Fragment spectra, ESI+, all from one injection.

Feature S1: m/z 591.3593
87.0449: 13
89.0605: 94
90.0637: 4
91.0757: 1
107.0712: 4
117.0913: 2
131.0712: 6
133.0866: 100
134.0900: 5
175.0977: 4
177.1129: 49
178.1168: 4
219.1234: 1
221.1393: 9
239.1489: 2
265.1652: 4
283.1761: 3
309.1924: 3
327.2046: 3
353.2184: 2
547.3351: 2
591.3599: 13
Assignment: HO-PEG13-OH, C26H54O14, [M+H]+, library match (level 2). SMILES OCCOCCOCCOCCOCCOCCOCCOCCOCCOCCOCCOCCOCCO. tR 2.5 min.
Peak assignments: m/z 87.0449 C4H7O2+ | m/z 89.0605 C4H9O2+ | m/z 117.0913 C6H13O2+ | m/z 131.0712 C6H11O3+ | m/z 133.0866 C6H13O3+ | m/z 175.0977 C8H15O4+ | m/z 177.1129 C8H17O4+ | m/z 221.1393 C10H21O5+ | m/z 265.1652 C12H25O6+ | m/z 591.3599 precursor

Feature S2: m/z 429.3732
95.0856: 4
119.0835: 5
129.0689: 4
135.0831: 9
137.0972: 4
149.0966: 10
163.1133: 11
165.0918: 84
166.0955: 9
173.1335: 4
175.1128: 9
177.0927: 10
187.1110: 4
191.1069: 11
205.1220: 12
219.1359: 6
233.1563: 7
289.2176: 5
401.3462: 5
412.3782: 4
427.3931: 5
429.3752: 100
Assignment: Ion formula C29H49O2+; adduct and structure open. Likely class: Prenol lipids. tR 8.9 min.
Structure candidates for C29H48O2 [M+H]+, most likely first: Cc1c(C)c2c(c(C)c1O)CCC(C)(C=CCC(C)CCCC(C)CCCC(C)C)O2 0.26 | something else 0.74
Peak assignments: m/z 95.0856 C7H11+ | m/z 137.0972 C9H13O+ | m/z 149.0966 C10H13O+ | m/z 163.1133 C11H15O+ | m/z 165.0918 C10H13O2+ | m/z 173.1335 C13H17+ | m/z 175.1128 C12H15O+ | m/z 177.0927 C11H13O2+ | m/z 191.1069 C12H15O2+ | m/z 233.1563 C15H21O2+ | m/z 289.2176 C19H29O2+ | m/z 401.3462 C27H45O2+ loss of C2H4 | m/z 429.3752 precursor

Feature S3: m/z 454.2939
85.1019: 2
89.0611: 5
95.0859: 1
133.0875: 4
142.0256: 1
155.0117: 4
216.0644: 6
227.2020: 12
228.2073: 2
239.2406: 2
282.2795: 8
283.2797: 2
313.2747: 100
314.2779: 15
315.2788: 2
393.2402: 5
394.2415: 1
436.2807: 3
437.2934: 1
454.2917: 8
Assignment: [M+H]+ of LPE 16:0, C21H44NO7P (rule-based lipid annotation). Branching and the place of the chain on the backbone are not determined. tR 4.5 min.
Peak assignments: m/z 89.0611 C4H9O2+ | m/z 216.0644 C5H15NO6P+ | m/z 227.2020 C14H27O2+ | m/z 282.2795 C18H36NO+ | m/z 313.2747 C19H37O3+ | m/z 393.2402 C19H38O6P+ loss of C2H7NO | m/z 454.2917 precursor

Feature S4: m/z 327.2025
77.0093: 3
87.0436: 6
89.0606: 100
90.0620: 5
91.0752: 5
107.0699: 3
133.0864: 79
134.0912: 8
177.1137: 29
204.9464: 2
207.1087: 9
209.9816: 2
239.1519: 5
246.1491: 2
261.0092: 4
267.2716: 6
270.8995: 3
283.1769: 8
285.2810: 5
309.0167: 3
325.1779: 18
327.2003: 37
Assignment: heptaethylene glycol, OCCOCCOCCOCCOCCOCCOCCO or a close isomer (C14H30O8, [M+H]+). Likely class: Organooxygen compounds. tR 1.3 min.
Structure candidates for C14H30O8 [M+H]+, most likely first: heptaethylene glycol, OCCOCCOCCOCCOCCOCCOCCO 0.23 | something else 0.77
Peak assignments: m/z 87.0436 C4H7O2+ | m/z 89.0606 C4H9O2+ | m/z 91.0752 C4H11O2+ | m/z 133.0864 C6H13O3+ | m/z 177.1137 C8H17O4+ | m/z 239.1519 C10H23O6+ loss of C4H8O2 | m/z 283.1769 C12H27O7+ loss of C2H4O | m/z 327.2003 precursor

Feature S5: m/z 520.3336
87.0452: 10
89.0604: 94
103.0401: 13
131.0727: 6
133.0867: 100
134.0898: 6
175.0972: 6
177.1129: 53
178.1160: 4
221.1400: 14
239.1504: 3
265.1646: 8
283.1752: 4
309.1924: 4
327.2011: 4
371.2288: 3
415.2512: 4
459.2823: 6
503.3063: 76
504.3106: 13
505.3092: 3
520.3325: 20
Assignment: Level 3: C22H46O12 | [M+NH4]+ | undecaethylene glycol or isomer | OCCOCCOCCOCCOCCOCCOCCOCCOCCOCCOCCO. tR 2.4 min.
Peak assignments: m/z 87.0452 C4H7O2+ | m/z 89.0604 C4H9O2+ | m/z 133.0867 C6H13O3+ | m/z 175.0972 C8H15O4+ | m/z 177.1129 C8H17O4+ | m/z 221.1400 C10H21O5+ | m/z 503.3063 C22H47O12+ loss of NH3 | m/z 520.3325 precursor

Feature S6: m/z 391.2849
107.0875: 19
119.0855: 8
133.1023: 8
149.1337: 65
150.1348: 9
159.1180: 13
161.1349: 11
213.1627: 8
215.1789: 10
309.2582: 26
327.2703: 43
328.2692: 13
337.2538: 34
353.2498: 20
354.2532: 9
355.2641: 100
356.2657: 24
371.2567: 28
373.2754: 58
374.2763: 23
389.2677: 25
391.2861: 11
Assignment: Likely formula C24H38O4 ([M+H]+, ion C24H39O4+). tR 3.6 min.
Structure candidates for C24H38O4 [M+H]+, most likely first: 12-Ketolithocholic acid, CC(CCC(=O)O)C1CCC2C3CCC4CC(O)CCC4(C)C3CC(=O)C12C 0.20 | 3beta-Hydroxy-11-oxo-5beta-cholan-24-oic Acid, CC(CCC(=O)O)C1CCC2C3CCC4CC(O)CCC4(C)C3C(=O)CC12C 0.06 | 3a,7k-chenodeoxy-cholic-acid, CC(CCC(=O)O)C1CCC2C3C(=O)CC4CC(O)CCC4(C)C3CCC12C 0.06 | 7beta-Hydroxy-12-oxo-5beta-cholan-24-oic Acid, CC(CCC(=O)O)C1CCC2C3C(O)CC4CCCCC4(C)C3CC(=O)C12C 0.03 | something else 0.65
Peak assignments: m/z 119.0855 C9H11+ | m/z 133.1023 C10H13+ | m/z 149.1337 C11H17+ | m/z 159.1180 C12H15+ | m/z 309.2582 C23H33+ loss of CH6O4 | m/z 327.2703 C23H35O+ loss of CH2O2 + H2O | m/z 337.2538 C24H33O+ loss of 3 H2O | m/z 355.2641 C24H35O2+ loss of 2 H2O | m/z 373.2754 C24H37O3+ loss of H2O | m/z 391.2861 precursor

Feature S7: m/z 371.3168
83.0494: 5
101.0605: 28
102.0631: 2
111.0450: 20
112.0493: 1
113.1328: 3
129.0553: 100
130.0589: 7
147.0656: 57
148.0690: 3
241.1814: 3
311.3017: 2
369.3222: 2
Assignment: Formula C22H42O4, ion [M+H]+. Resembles Di(2-ethylhexyl) adipate (CCCCC(CC)COC(=O)CCCCC(=O)OCC(CC)CCCC) but not peak for peak; possibly an isomer. (Fatty Acyls). tR 7.3 min.
Peak assignments: m/z 101.0605 C5H9O2+ | m/z 111.0450 C6H7O2+ | m/z 129.0553 C6H9O3+ | m/z 147.0656 C6H11O4+ | m/z 241.1814 C14H25O3+

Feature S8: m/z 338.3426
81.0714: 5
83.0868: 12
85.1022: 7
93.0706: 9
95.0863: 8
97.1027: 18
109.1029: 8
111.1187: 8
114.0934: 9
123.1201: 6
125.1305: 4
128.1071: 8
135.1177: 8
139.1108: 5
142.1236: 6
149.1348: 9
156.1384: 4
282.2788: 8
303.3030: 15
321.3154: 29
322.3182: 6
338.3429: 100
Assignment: Likely formula C22H43NO ([M+H]+, ion C22H44NO+). Likely class: Fatty Acyls. tR 7.5 min.
Peak assignments: m/z 81.0714 C6H9+ | m/z 83.0868 C6H11+ | m/z 85.1022 C6H13+ | m/z 93.0706 C7H9+ | m/z 95.0863 C7H11+ | m/z 97.1027 C7H13+ | m/z 109.1029 C8H13+ | m/z 111.1187 C8H15+ | m/z 128.1071 C7H14NO+ | m/z 135.1177 C10H15+ | m/z 142.1236 C8H16NO+ | m/z 156.1384 C9H18NO+ | m/z 282.2788 C18H36NO+ loss of C4H8 | m/z 321.3154 C22H41O+ loss of NH3 | m/z 338.3429 precursor

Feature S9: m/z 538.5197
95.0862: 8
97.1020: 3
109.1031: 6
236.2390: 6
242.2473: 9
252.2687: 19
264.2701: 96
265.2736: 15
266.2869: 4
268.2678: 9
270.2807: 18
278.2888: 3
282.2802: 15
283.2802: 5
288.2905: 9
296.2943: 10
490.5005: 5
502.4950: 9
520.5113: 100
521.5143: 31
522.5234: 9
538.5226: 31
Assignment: ceramide; Cer 18:1;O2/16:0; C34H67NO3; [M+H]+. Double-bond positions are not determined. tR 9.0 min.
Peak assignments: m/z 95.0862 C7H11+ | m/z 236.2390 C16H30N+ | m/z 252.2687 C17H34N+ | m/z 264.2701 C18H34N+ | m/z 266.2869 C18H36N+ | m/z 270.2807 C17H36NO+ | m/z 282.2802 C18H36NO+ | m/z 288.2905 C17H38NO2+ | m/z 490.5005 C33H64NO+ loss of CH4O2 | m/z 520.5113 C34H66NO2+ loss of H2O | m/z 538.5226 precursor

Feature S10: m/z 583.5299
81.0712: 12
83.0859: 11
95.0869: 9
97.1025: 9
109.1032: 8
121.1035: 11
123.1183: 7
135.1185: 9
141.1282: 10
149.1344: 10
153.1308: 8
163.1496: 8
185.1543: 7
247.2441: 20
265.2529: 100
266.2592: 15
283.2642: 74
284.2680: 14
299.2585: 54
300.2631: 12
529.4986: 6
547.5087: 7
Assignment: Likely formula C36H70O5 ([M+H]+, ion C36H71O5+). Likely class: Fatty Acyls. tR 8.6 min.
Structure candidates for C36H70O5 [M+H]+, most likely first: 12-(12-hydroxyoctadecanoyloxy)octadecanoic acid, CCCCCCC(O)CCCCCCCCCCC(=O)OC(CCCCCC)CCCCCCCCCCC(=O)O 0.13 | 12-(7-hydroxyoctadecanoyloxy)octadecanoic acid, CCCCCCCCCCCC(O)CCCCCC(=O)OC(CCCCCC)CCCCCCCCCCC(=O)O 0.06 | something else 0.81
Peak assignments: m/z 81.0712 C6H9+ | m/z 83.0859 C6H11+ | m/z 95.0869 C7H11+ | m/z 97.1025 C7H13+ | m/z 123.1183 C9H15+ | m/z 135.1185 C10H15+ | m/z 141.1282 C9H17O+ | m/z 149.1344 C11H17+ | m/z 163.1496 C12H19+ | m/z 185.1543 C11H21O2+ | m/z 247.2441 C18H31+ | m/z 265.2529 C18H33O+ | m/z 283.2642 C18H35O2+ | m/z 299.2585 C18H35O3+ | m/z 529.4986 C36H65O2+ loss of 3 H2O | m/z 547.5087 C36H67O3+ loss of 2 H2O

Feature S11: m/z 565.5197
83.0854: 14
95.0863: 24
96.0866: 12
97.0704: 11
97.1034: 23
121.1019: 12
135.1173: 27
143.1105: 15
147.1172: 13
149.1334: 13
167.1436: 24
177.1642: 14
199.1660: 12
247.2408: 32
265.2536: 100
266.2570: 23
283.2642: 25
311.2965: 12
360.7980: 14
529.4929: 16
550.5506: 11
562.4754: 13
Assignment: Ion formula C36H69O4+; adduct and structure open. Likely class: Fatty Acyls. tR 11.8 min.
Peak assignments: m/z 83.0854 C6H11+ | m/z 95.0863 C7H11+ | m/z 121.1019 C9H13+ | m/z 135.1173 C10H15+ | m/z 147.1172 C11H15+ | m/z 149.1334 C11H17+ | m/z 167.1436 C11H19O+ | m/z 177.1642 C13H21+ | m/z 265.2536 C18H33O+ | m/z 283.2642 C18H35O2+ | m/z 311.2965 C20H39O2+

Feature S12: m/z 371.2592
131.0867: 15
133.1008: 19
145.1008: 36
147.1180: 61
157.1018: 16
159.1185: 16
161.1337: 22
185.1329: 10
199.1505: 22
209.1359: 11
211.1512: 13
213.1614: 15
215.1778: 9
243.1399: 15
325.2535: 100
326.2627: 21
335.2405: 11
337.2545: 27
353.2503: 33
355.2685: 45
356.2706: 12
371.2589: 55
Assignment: Ion formula C24H35O3+; adduct and structure open. Co-elutes with S6, which gives this ion as a fragment: possibly formed in the source. tR 3.7 min.
Peak assignments: m/z 131.0867 C10H11+ | m/z 133.1008 C10H13+ | m/z 147.1180 C11H15+ | m/z 157.1018 C12H13+ | m/z 159.1185 C12H15+ | m/z 161.1337 C12H17+ | m/z 185.1329 C14H17+ | m/z 199.1505 C15H19+ | m/z 243.1399 C16H19O2+ | m/z 325.2535 C23H33O+ loss of CH2O2 | m/z 326.2627 C23H34O+• | m/z 335.2405 C24H31O+ loss of 2 H2O | m/z 353.2503 C24H33O2+ loss of H2O | m/z 371.2589 precursor

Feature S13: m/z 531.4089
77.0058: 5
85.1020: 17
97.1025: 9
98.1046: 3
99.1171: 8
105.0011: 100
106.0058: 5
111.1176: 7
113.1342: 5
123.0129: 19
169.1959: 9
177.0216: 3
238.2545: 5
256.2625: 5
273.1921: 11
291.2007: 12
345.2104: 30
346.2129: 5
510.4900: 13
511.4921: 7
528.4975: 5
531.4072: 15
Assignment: [M+H]+ of C30H58O5S; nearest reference CCCCCCCCCCCCOC(=O)CCSCCC(=O)OCCCCCCC(O)CCCCC, or a close isomer. Chain isomers are possible. (Organic acids and derivatives > Carboxylic acids and derivatives). tR 8.2 min.
Peak assignments: m/z 77.0058 C2H5OS+ | m/z 85.1020 C6H13+ | m/z 97.1025 C7H13+ | m/z 99.1171 C7H15+ | m/z 105.0011 C3H5O2S+ | m/z 111.1176 C8H15+ | m/z 113.1342 C8H17+ | m/z 123.0129 C3H7O3S+ | m/z 169.1959 C12H25+ | m/z 177.0216 C6H9O4S+ | m/z 291.2007 C15H31O3S+ | m/z 345.2104 C18H33O4S+ | m/z 531.4072 precursor

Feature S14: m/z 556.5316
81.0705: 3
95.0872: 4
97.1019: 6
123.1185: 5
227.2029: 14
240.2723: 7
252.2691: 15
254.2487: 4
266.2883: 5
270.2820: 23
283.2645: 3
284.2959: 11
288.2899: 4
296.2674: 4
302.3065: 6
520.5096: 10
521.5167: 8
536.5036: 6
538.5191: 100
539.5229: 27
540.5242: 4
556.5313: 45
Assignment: Likely formula C34H69NO4 ([M+H]+, ion C34H70NO4+). Likely class: Sphingolipids. tR 8.3 min.
Peak assignments: m/z 97.1019 C7H13+ | m/z 123.1185 C9H15+ | m/z 227.2029 C14H27O2+ | m/z 252.2691 C17H34N+ | m/z 254.2487 C16H32NO+ | m/z 270.2820 C17H36NO+ | m/z 284.2959 C18H38NO+ | m/z 288.2899 C17H38NO2+ | m/z 302.3065 C18H40NO2+ | m/z 520.5096 C34H66NO2+ loss of 2 H2O | m/z 538.5191 C34H68NO3+ loss of H2O | m/z 556.5313 precursor

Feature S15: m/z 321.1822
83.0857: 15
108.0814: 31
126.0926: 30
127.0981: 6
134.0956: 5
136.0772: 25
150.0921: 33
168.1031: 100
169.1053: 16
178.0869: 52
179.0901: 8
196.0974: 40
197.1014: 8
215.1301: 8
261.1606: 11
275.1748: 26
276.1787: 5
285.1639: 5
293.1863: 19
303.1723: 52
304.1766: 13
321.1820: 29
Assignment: Likely formula C17H24N2O4 ([M+H]+, ion C17H25N2O4+). tR 2.8 min.
Peak assignments: m/z 83.0857 C6H11+ | m/z 108.0814 C7H10N+ | m/z 126.0926 C7H12NO+ | m/z 136.0772 C8H10NO+ | m/z 150.0921 C9H12NO+ | m/z 168.1031 C9H14NO2+ | m/z 178.0869 C10H12NO2+ | m/z 196.0974 C10H14NO3+ | m/z 215.1301 C11H19O4+ | m/z 261.1606 C15H21N2O2+ loss of C2H4O2 | m/z 293.1863 C16H25N2O3+ loss of CO | m/z 303.1723 C17H23N2O3+ loss of H2O | m/z 321.1820 precursor

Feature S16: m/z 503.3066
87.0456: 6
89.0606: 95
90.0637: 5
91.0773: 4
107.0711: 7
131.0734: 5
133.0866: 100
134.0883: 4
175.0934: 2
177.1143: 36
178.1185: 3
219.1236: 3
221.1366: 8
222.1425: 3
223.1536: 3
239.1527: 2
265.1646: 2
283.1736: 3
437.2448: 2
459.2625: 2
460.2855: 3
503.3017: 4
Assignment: [M+H]+ of undecaethylene glycol (C22H46O12); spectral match. OCCOCCOCCOCCOCCOCCOCCOCCOCCOCCOCCO. tR 2.3 min.
Peak assignments: m/z 87.0456 C4H7O2+ | m/z 89.0606 C4H9O2+ | m/z 107.0711 C4H11O3+ | m/z 133.0866 C6H13O3+ | m/z 177.1143 C8H17O4+ | m/z 265.1646 C12H25O6+

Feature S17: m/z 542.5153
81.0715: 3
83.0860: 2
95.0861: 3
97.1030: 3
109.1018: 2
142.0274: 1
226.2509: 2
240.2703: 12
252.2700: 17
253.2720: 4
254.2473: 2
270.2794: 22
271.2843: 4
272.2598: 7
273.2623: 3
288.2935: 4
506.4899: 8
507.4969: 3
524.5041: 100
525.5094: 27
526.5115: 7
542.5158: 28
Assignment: Likely formula C33H67NO4 ([M+H]+, ion C33H68NO4+). Likely class: Sphingolipids. tR 8.4 min.
Peak assignments: m/z 240.2703 C16H34N+ | m/z 252.2700 C17H34N+ | m/z 270.2794 C17H36NO+ | m/z 272.2598 C16H34NO2+ | m/z 524.5041 C33H66NO3+ loss of H2O | m/z 542.5158 precursor

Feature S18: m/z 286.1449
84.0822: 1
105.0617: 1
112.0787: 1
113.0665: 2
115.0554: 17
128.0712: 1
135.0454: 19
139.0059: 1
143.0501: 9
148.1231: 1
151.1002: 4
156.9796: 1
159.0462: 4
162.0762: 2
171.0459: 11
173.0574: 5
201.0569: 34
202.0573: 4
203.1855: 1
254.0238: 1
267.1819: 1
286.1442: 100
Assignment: Level 3: C17H19NO3 | [M+H]+ | Piperine or isomer | O=C(C=CC=Cc1ccc2c(c1)OCO2)N1CCCCC1. Belongs to Alkaloids and derivatives. tR 3.7 min.
Peak assignments: m/z 84.0822 C5H10N+ | m/z 115.0554 C9H7+ | m/z 135.0454 C8H7O2+ | m/z 143.0501 C10H7O+ | m/z 151.1002 C9H13NO+• | m/z 159.0462 C10H7O2+ | m/z 171.0459 C11H7O2+ | m/z 201.0569 C12H9O3+ loss of C5H11N | m/z 286.1442 precursor

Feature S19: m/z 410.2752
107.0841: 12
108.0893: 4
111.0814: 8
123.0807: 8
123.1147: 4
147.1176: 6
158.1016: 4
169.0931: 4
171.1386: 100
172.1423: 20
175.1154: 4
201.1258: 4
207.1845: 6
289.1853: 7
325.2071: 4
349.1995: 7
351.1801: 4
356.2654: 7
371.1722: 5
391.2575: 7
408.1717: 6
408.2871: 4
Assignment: No annotation. tR 3.8 min.

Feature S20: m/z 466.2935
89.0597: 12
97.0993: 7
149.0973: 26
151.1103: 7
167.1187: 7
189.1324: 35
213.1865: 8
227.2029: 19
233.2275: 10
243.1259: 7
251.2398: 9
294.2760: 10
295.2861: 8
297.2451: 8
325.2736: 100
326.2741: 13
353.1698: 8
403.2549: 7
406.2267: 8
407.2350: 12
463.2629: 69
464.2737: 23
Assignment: LPE 17:1, C22H44NO7P, [M+H]+; lysophosphatidylethanolamine by its class-specific fragments. tR 4.4 min.
Peak assignments: m/z 89.0597 C4H9O2+ | m/z 149.0973 C10H13O+ | m/z 213.1865 C13H25O2+ | m/z 227.2029 C14H27O2+ | m/z 233.2275 C17H29+ | m/z 251.2398 C17H31O+ | m/z 297.2451 C18H33O3+ | m/z 325.2736 C20H37O3+

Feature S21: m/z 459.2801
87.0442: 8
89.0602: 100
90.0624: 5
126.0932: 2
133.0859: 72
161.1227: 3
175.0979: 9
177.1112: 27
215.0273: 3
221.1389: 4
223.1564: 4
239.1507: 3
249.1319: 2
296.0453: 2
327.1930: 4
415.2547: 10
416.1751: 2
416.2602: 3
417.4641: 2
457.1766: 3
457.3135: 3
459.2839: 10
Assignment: Tentative: decaethylene glycol (C20H42O11, [M+H]+), OCCOCCOCCOCCOCCOCCOCCOCCOCCOCCO, or a close isomer. Class: Organooxygen compounds. tR 2.2 min.
Peak assignments: m/z 87.0442 C4H7O2+ | m/z 89.0602 C4H9O2+ | m/z 133.0859 C6H13O3+ | m/z 175.0979 C8H15O4+ | m/z 221.1389 C10H21O5+ | m/z 223.1564 C10H23O5+ | m/z 239.1507 C10H23O6+ | m/z 415.2547 C18H39O10+ loss of C2H4O | m/z 459.2839 precursor

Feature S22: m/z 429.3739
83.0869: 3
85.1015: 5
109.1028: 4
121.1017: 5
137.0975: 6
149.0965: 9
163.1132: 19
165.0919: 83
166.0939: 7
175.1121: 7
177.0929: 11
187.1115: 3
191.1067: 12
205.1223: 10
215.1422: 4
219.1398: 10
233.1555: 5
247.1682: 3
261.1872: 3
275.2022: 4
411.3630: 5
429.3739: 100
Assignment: Ion formula C29H49O2+; adduct and structure open. Likely class: Prenol lipids. tR 8.3 min.
Peak assignments: m/z 85.1015 C6H13+ | m/z 109.1028 C8H13+ | m/z 121.1017 C9H13+ | m/z 137.0975 C9H13O+ | m/z 149.0965 C10H13O+ | m/z 163.1132 C11H15O+ | m/z 165.0919 C10H13O2+ | m/z 175.1121 C12H15O+ | m/z 177.0929 C11H13O2+ | m/z 191.1067 C12H15O2+ | m/z 205.1223 C13H17O2+ | m/z 219.1398 C14H19O2+ | m/z 233.1555 C15H21O2+ | m/z 275.2022 C18H27O2+ | m/z 411.3630 C29H47O+ loss of H2O | m/z 429.3739 precursor

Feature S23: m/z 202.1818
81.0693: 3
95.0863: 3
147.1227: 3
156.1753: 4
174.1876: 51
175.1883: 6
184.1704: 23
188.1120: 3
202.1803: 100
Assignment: Likely formula C11H23NO2 ([M+H]+, ion C11H24NO2+). tR 3.2 min.
Structure candidates for C11H23NO2 [M+H]+, most likely first: CCCCCCCCN(C=O)CCO (in silico) 0.18 | something else 0.82
Peak assignments: m/z 81.0693 C6H9+ | m/z 95.0863 C7H11+ | m/z 156.1753 C10H22N+ loss of CH2O2 | m/z 174.1876 C10H24NO+ loss of CO | m/z 184.1704 C11H22NO+ loss of H2O | m/z 202.1803 precursor

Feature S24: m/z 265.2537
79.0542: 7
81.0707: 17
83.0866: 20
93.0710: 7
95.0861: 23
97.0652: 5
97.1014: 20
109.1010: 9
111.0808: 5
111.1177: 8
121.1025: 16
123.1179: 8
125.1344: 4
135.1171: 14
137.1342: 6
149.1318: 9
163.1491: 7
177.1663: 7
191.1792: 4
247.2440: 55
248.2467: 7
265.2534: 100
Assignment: Ion formula C18H33O+; adduct and structure open. Likely class: Fatty Acyls. tR 5.1 min.
Peak assignments: m/z 79.0542 C6H7+ | m/z 81.0707 C6H9+ | m/z 83.0866 C6H11+ | m/z 93.0710 C7H9+ | m/z 95.0861 C7H11+ | m/z 97.0652 C6H9O+ | m/z 97.1014 C7H13+ | m/z 109.1010 C8H13+ | m/z 111.0808 C7H11O+ | m/z 111.1177 C8H15+ | m/z 121.1025 C9H13+ | m/z 123.1179 C9H15+ | m/z 125.1344 C9H17+ | m/z 135.1171 C10H15+ | m/z 137.1342 C10H17+ | m/z 163.1491 C12H19+ | m/z 191.1792 C14H23+ loss of C4H10O | m/z 247.2440 C18H31+ loss of H2O | m/z 265.2534 precursor

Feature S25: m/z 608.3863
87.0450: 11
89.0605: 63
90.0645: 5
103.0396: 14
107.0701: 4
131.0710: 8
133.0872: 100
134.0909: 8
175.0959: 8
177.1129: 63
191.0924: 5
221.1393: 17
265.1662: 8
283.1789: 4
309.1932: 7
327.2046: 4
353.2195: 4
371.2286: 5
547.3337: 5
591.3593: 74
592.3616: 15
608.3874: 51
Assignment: C26H54O14, [M+NH4]+: HO-PEG13-OH or an isomer (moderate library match). O(CCOCCOCCOCCO)CCOCCOCCOCCOCCOCCOCCOCCOCCO. tR 2.5 min.
Peak assignments: m/z 87.0450 C4H7O2+ | m/z 89.0605 C4H9O2+ | m/z 133.0872 C6H13O3+ | m/z 177.1129 C8H17O4+ | m/z 221.1393 C10H21O5+ | m/z 265.1662 C12H25O6+ | m/z 309.1932 C14H29O7+ | m/z 608.3874 precursor

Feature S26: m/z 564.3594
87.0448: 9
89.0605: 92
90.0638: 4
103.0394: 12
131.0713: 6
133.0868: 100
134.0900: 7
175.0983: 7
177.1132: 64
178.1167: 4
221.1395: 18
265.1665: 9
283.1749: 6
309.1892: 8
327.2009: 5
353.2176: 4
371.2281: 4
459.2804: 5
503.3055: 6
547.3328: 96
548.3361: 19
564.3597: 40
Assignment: Level 3: C24H50O13 | [M+NH4]+ | dodecaethylene glycol or isomer | OCCOCCOCCOCCOCCOCCOCCOCCOCCOCCOCCOCCO. tR 2.4 min.
Peak assignments: m/z 87.0448 C4H7O2+ | m/z 89.0605 C4H9O2+ | m/z 131.0713 C6H11O3+ | m/z 133.0868 C6H13O3+ | m/z 175.0983 C8H15O4+ | m/z 177.1132 C8H17O4+ | m/z 221.1395 C10H21O5+ | m/z 265.1665 C12H25O6+ | m/z 309.1892 C21H25O2+ | m/z 547.3328 C24H51O13+ loss of NH3 | m/z 564.3597 precursor

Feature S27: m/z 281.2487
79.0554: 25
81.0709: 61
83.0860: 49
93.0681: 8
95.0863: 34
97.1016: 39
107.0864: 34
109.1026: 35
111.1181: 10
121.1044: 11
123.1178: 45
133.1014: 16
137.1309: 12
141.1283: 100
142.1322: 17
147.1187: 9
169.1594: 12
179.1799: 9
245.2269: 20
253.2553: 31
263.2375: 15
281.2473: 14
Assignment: Ion formula C18H33O2+; adduct and structure open. tR 5.3 min.
Peak assignments: m/z 79.0554 C6H7+ | m/z 81.0709 C6H9+ | m/z 83.0860 C6H11+ | m/z 95.0863 C7H11+ | m/z 97.1016 C7H13+ | m/z 107.0864 C8H11+ | m/z 109.1026 C8H13+ | m/z 111.1181 C8H15+ | m/z 123.1178 C9H15+ | m/z 133.1014 C10H13+ | m/z 141.1283 C9H17O+ | m/z 147.1187 C11H15+ | m/z 169.1594 C11H21O+ | m/z 179.1799 C13H23+ | m/z 245.2269 C18H29+ loss of 2 H2O | m/z 253.2553 C17H33O+ loss of CO | m/z 263.2375 C18H31O+ loss of H2O | m/z 281.2473 precursor

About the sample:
Source: Homo sapiens
Mass spectrometer: maXis
Study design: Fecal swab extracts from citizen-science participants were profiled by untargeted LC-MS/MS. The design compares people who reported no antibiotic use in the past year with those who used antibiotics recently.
This injection: extract: 90% ethanol; material: feces (swab extract); method: RP C18 LC-MS/MS positive, maXis qTOF
Title: AMG 500 antibiotics 09222016
